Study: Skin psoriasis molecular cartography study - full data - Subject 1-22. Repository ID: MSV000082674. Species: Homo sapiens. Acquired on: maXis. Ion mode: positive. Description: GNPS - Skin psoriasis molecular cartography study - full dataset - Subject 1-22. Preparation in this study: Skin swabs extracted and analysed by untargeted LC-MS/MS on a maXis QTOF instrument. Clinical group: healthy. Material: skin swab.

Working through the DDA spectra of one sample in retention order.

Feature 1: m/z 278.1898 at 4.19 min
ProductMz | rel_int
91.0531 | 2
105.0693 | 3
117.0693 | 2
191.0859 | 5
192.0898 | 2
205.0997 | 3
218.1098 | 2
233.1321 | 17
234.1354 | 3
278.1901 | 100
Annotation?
The ion is C20H24N+.
Fragment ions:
  m/z 91.0531 C7H7+
  m/z 105.0693 C8H9+
  m/z 117.0693 C9H9+
  m/z 191.0859 C15H11+ loss of C5H13N
  m/z 205.0997 C16H13+ loss of C4H11N
  m/z 218.1098 C17H14+•
  m/z 233.1321 C18H17+ loss of C2H7N
  m/z 278.1901 precursor

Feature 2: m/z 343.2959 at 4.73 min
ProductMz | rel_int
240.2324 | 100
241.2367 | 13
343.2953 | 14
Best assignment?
The ion is C19H39N2O3+.
Fragment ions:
  m/z 240.2324 C15H30NO+
  m/z 343.2953 precursor

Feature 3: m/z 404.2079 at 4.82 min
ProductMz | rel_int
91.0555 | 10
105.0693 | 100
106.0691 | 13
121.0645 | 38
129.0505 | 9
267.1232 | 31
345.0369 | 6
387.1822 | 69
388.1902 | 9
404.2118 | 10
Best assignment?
C22H30NO6+; most likely C22H26O6 as [M+NH4]+. No structure assigned.
Possible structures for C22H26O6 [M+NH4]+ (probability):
  Cc1ccc(C2OC3COC(c4ccc(C)cc4)OC3C(C(O)CO)O2)cc1 (47%)
  Cc1cccc(C2OC3COC(c4cccc(C)c4)OC3C(C(O)CO)O2)c1 (6%)
  Cc1ccccc1C1OC2COC(c3ccccc3C)OC2C(C(O)CO)O1 (5%)
  Cc1ccc(C2OCC(C3OC(c4ccc(C)cc4)OC3C(O)CO)O2)cc1 (4%)
  something else (38%)
Fragment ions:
  m/z 105.0693 C8H9+
  m/z 121.0645 C8H9O+
  m/z 267.1232 C14H19O5+
  m/z 387.1822 C22H27O6+ loss of NH3

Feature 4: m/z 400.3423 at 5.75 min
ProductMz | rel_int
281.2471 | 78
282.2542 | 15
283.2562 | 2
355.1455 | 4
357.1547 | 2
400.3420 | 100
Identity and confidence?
C23H46NO4+; most likely C23H46NO4 as [M]+. No structure assigned.
Possible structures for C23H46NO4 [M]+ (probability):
  2-[(3S)-3-acetyloxyhexadecanoyl]oxyethyl-trimethylazanium, CCCCCCCCCCCCCC(CC(=O)OCC[N+](C)(C)C)OC(C)=O (49%)
  CCCCCCC=CCCCCCCCC(=O)OCC[N+](C)(CCO)CCO (4%)
  something else (47%)
Fragment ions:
  m/z 281.2471 C18H33O2+
  m/z 400.3420 precursor

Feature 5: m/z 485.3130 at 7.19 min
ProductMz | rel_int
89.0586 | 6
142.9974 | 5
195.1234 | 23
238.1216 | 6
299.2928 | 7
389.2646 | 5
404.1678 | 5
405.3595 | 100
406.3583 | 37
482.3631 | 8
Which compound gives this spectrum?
C23H49O8S+; most likely C23H48O8S as [M+H]+. No structure assigned. Class: Organic sulfuric acids and derivatives.
Possible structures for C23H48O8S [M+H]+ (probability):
  CCCCCCCCCCCCCCCOCCOCCOCCOCCOS(=O)(=O)O (52%)
  something else (48%)
Fragment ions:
  m/z 89.0586 C4H9O2+
  m/z 142.9974 C5H3O5+
  m/z 195.1234 C8H19O5+
  m/z 299.2928 C19H39O2+
  m/z 405.3595 C23H49O5+ loss of SO3

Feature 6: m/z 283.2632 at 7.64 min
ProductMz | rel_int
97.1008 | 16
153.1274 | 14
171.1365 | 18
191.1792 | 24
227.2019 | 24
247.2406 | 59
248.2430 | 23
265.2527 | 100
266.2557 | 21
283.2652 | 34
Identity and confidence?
The ion is C18H35O2+.
Fragment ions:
  m/z 97.1008 C7H13+
  m/z 153.1274 C10H17O+
  m/z 171.1365 C10H19O2+
  m/z 227.2019 C14H27O2+ loss of C4H8
  m/z 247.2406 C18H31+ loss of 2 H2O
  m/z 265.2527 C18H33O+ loss of H2O
  m/z 283.2652 precursor

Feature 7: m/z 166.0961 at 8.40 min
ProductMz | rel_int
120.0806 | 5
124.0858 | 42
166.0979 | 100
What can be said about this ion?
C8H12N3O+; most likely C8H11N3O as [M+H]+. No structure assigned.
Fragment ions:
  m/z 124.0858 C6H10N3+ loss of C2H2O
  m/z 166.0979 precursor
